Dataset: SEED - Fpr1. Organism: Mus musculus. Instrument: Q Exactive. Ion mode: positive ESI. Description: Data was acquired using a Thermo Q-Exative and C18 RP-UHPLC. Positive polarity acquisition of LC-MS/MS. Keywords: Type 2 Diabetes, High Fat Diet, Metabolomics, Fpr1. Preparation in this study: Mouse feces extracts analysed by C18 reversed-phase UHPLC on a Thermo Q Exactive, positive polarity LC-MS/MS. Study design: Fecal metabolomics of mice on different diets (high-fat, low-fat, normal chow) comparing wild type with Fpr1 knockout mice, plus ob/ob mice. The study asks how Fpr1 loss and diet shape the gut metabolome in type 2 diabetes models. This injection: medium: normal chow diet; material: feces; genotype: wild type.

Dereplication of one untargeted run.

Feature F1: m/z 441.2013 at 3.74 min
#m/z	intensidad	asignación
145.0284	0.197	C9H5O2+
177.0545	1.000	C10H9O3+
178.0581	0.048
265.1544	0.270	C14H21N2O3+ (loss of C10H8O3)
Interpretation: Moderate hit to Diferuloyl putrescine, C(=Cc1ccc(O)c(OC)c1)C(=O)NCCCCNC(=O)C=Cc1ccc(O)c(OC)c1; C24H28N2O6 as [M+H]+. The formula is firmer than the structure. Belongs to Phenols.

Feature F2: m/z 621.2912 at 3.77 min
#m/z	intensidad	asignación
140.0706	0.651	C7H10NO2+
148.0755	0.707	C9H10NO+
164.0704	0.554	C9H10NO2+
166.0862	0.890	C9H12NO2+
287.1384	0.528	C16H19N2O3+
291.1700	0.157	C16H23N2O3+
297.1221	0.336	C17H17N2O3+
311.1380	1.000	C18H19N2O3+
312.1446	0.287	C15H22NO6+
313.1532	0.679	C18H21N2O3+
337.1179	0.423	C19H17N2O4+
338.1251	0.208	C16H20NO7+
339.1336	0.461	C19H19N2O4+
436.2231	0.364	C25H30N3O4+ (loss of C8H11NO4)
452.2178	0.639	C25H30N3O5+ (loss of C8H11NO3)
462.2025	0.382	C26H28N3O5+ (loss of C7H13NO3)
478.1991	0.126
603.2828	0.140	C33H39N4O7+ (loss of H2O)
Interpretation: C33H41N4O8+; most likely C33H40N4O8 as [M+H]+. No structure assigned. Class: Tetrapyrroles and derivatives. (p = 0.98)

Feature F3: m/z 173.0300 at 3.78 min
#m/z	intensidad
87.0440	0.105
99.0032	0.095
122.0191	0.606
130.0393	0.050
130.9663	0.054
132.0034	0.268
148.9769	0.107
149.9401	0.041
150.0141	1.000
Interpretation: Not annotated.

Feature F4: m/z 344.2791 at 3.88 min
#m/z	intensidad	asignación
57.0703	0.198	C4H9+
60.0447	0.118	C2H6NO+
67.0545	0.101	C5H7+
69.0701	0.117	C5H9+
81.0700	0.134	C6H9+
82.0652	0.509	C5H8N+
83.0856	0.132	C6H11+
91.0542	0.095	C7H7+
93.0699	0.157	C7H9+
94.0650	0.146	C6H8N+
97.1012	0.164	C7H13+
110.0599	0.112	C6H8NO+
112.0755	0.135	C6H10NO+
119.0854	0.100	C9H11+
181.1584	0.100	C12H21O+ (loss of C7H17NO3)
290.2471	0.172	C19H32NO+ (loss of 3 H2O)
308.2575	1.000	C19H34NO2+ (loss of 2 H2O)
309.2612	0.104
Interpretation: The ion is C19H38NO4+. (p = 0.99)

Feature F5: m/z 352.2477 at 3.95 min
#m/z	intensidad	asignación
79.0543	0.013	C6H7+
81.0700	0.035	C6H9+
84.0809	0.017	C5H10N+
93.0697	0.014	C7H9+
95.0854	0.011	C7H11+
97.0647	0.014	C6H9O+
105.0696	0.014	C8H9+
107.0852	0.013	C8H11+
109.0650	0.015	C7H9O+
109.1017	0.011	C8H13+
119.0857	0.013	C9H11+
133.1014	0.014	C10H13+
137.0590	0.011	C8H9O2+
151.1121	0.017	C10H15O+
210.0588	0.012
290.2107	0.084	C18H28NO2+ (loss of C2H6O2)
308.2213	0.110	C18H30NO3+ (loss of C2H4O)
352.2488	1.000	C20H34NO4+ precursor
Interpretation: The ion is C20H34NO4+. (p = 1.00)

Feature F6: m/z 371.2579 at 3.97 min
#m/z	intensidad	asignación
81.0700	0.123	C6H9+
93.0698	0.095	C7H9+
95.0856	0.138	C7H11+
105.0698	0.083	C8H9+
107.0855	0.096	C8H11+
121.1010	0.092	C9H13+
145.1012	0.132	C11H13+
157.1012	0.133	C12H13+
159.1167	0.132	C12H15+
197.1324	0.105	C15H17+ (loss of C9H18O3)
199.1485	0.096	C15H19+ (loss of C9H16O3)
211.1482	0.136	C16H19+ (loss of C8H16O3)
225.1638	0.084	C17H21+ (loss of C7H14O3)
317.2260	0.099	C24H29+ (loss of 3 H2O)
335.2364	0.182	C24H31O+ (loss of 2 H2O)
353.2477	1.000	C24H33O2+ (loss of H2O)
354.2506	0.147
371.2585	0.512	C24H35O3+ precursor
Interpretation: The ion is C24H35O3+. Class: Steroids and steroid derivatives. (p = 1.00)

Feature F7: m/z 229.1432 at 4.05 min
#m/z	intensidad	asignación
67.0545	0.091	C5H7+ (loss of C7H14O4)
81.0699	0.216	C6H9+ (loss of C6H12O4)
91.0541	0.115	C7H7+ (loss of C5H14O4)
105.0698	0.187	C8H9+ (loss of C4H12O4)
107.0857	0.077	C8H11+ (loss of C4H10O4)
119.0854	0.142	C9H11+ (loss of C3H10O4)
121.1009	0.108	C9H13+ (loss of C3H8O4)
123.1167	0.206	C9H15+ (loss of C3H6O4)
133.1011	0.071	C10H13+ (loss of C2H8O4)
147.1167	1.000	C11H15+ (loss of CH6O4)
148.1204	0.063
157.1012	0.184	C12H13+ (loss of H8O4)
165.1273	0.406	C11H17O+ (loss of CH2O2 + H2O)
175.1114	0.205	C12H15O+ (loss of 3 H2O)
193.1221	0.091	C12H17O2+ (loss of 2 H2O)
211.1326	0.055
229.1433	0.870	C12H21O4+ precursor
Interpretation: Tentative: FA 12:2;O2 (C12H20O4, [M+H]+). The places of the oxygens and of any double bond are not determined. Class: fatty acid.

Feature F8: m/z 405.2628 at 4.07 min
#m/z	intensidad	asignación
81.0699	0.145	C6H9+
95.0853	0.313	C7H11+
105.0695	0.119	C8H9+
107.0853	0.127	C8H11+
119.0855	0.265	C9H11+
137.0596	0.375	C8H9O2+
145.1009	0.124	C11H13+
159.1168	0.110	C12H15+
185.1320	0.100	C14H17+
209.1323	0.407	C16H17+ (loss of C8H20O5)
219.0656	0.251	C12H11O4+ (loss of C12H26O)
227.1436	0.231	C16H19O+ (loss of C8H18O4)
327.1231	0.120
333.2216	0.500	C24H29O+ (loss of H8O4)
351.2318	1.000	C24H31O2+ (loss of 3 H2O)
369.2417	0.956	C24H33O3+ (loss of 2 H2O)
370.2436	0.105
387.2521	0.705	C24H35O4+ (loss of H2O)
Interpretation: The ion is C24H37O5+. Class: Steroids and steroid derivatives. (p = 1.00)

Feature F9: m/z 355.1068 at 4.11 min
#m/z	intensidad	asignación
107.0854	0.048	C8H11+
156.0112	0.041	C6H6NO2S+ (loss of C8H13N3O3)
167.1063	0.046	C10H15O2+ (loss of C4H4N4O3S)
168.0764	0.066	C7H10N3O2+ (loss of C7H9NO3S)
200.0818	0.080	C11H10N3O+ (loss of C3H9NO4S)
242.0918	0.044	C13H12N3O2+ (loss of CH7NO3S)
243.0870	0.182	C12H11N4O2+ (loss of C2H8O3S)
244.0950	0.229	C12H12N4O2+•
257.1027	0.168	C13H13N4O2+ (loss of CH6O3S)
259.1185	1.000	C13H15N4O2+ (loss of CH4O3S)
260.1211	0.087
305.0695	0.990	C13H13N4O3S+ (loss of CH6O2)
306.0708	0.083
323.0818	0.078	C13H15N4O4S+ (loss of CH4O)
Interpretation: C14H19N4O5S+; most likely C14H18N4O5S as [M+H]+. No structure assigned. (p = 0.97)

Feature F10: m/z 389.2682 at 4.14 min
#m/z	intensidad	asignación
81.0699	0.098	C6H9+
93.0697	0.105	C7H9+
95.0854	0.362	C7H11+
101.0597	0.209	C5H9O2+
105.0700	0.194	C8H9+
107.0859	0.125	C8H11+
119.0856	0.199	C9H11+
145.1010	0.193	C11H13+
157.1008	0.198	C12H13+
159.1165	0.105	C12H15+
169.1010	0.090	C13H13+
185.1322	0.165	C14H17+
211.1480	0.254	C16H19+ (loss of C8H18O4)
270.1969	0.179	C19H26O+•
335.2370	0.412	C24H31O+ (loss of 3 H2O)
353.2478	1.000	C24H33O2+ (loss of 2 H2O)
354.2498	0.086
371.2589	0.732	C24H35O3+ (loss of H2O)
Interpretation: The ion is C24H37O4+. Class: Steroids and steroid derivatives. (p = 1.00)

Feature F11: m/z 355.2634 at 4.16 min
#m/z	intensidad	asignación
81.0700	0.322	C6H9+
85.0647	0.107	C5H9O+
93.0697	0.291	C7H9+
95.0853	0.134	C7H11+
105.0699	0.308	C8H9+
109.1013	0.170	C8H13+
119.0855	0.161	C9H11+
121.1011	0.137	C9H13+
133.1011	0.159	C10H13+
135.1167	0.134	C10H15+
145.1016	0.109	C11H13+
147.1163	0.146	C11H15+
157.1008	0.115	C12H13+ (loss of C12H22O2)
159.1171	0.251	C12H15+ (loss of C12H20O2)
213.1635	0.168	C16H21+ (loss of C8H14O2)
259.1176	0.142
308.9003	0.269
355.2649	1.000	C24H35O2+ precursor
Interpretation: The ion is C24H35O2+. Class: Steroids and steroid derivatives. (p = 1.00)

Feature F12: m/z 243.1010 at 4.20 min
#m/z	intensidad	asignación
105.0698	0.165	C8H9+ (loss of C7H6O3)
107.0491	0.565	C7H7O+ hydroxybenzyl
123.0440	0.900	C7H7O2+ (loss of C8H8O)
123.1169	0.163
133.0647	1.000	C9H9O+ (loss of C6H6O2)
243.1011	0.104	C15H15O3+ precursor
Interpretation: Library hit: Equol; C15H14O3; [M+H]+; Oc1ccc(C2COc3cc(O)ccc3C2)cc1. Belongs to Phenylpropanoids and polyketides > Isoflavonoids.
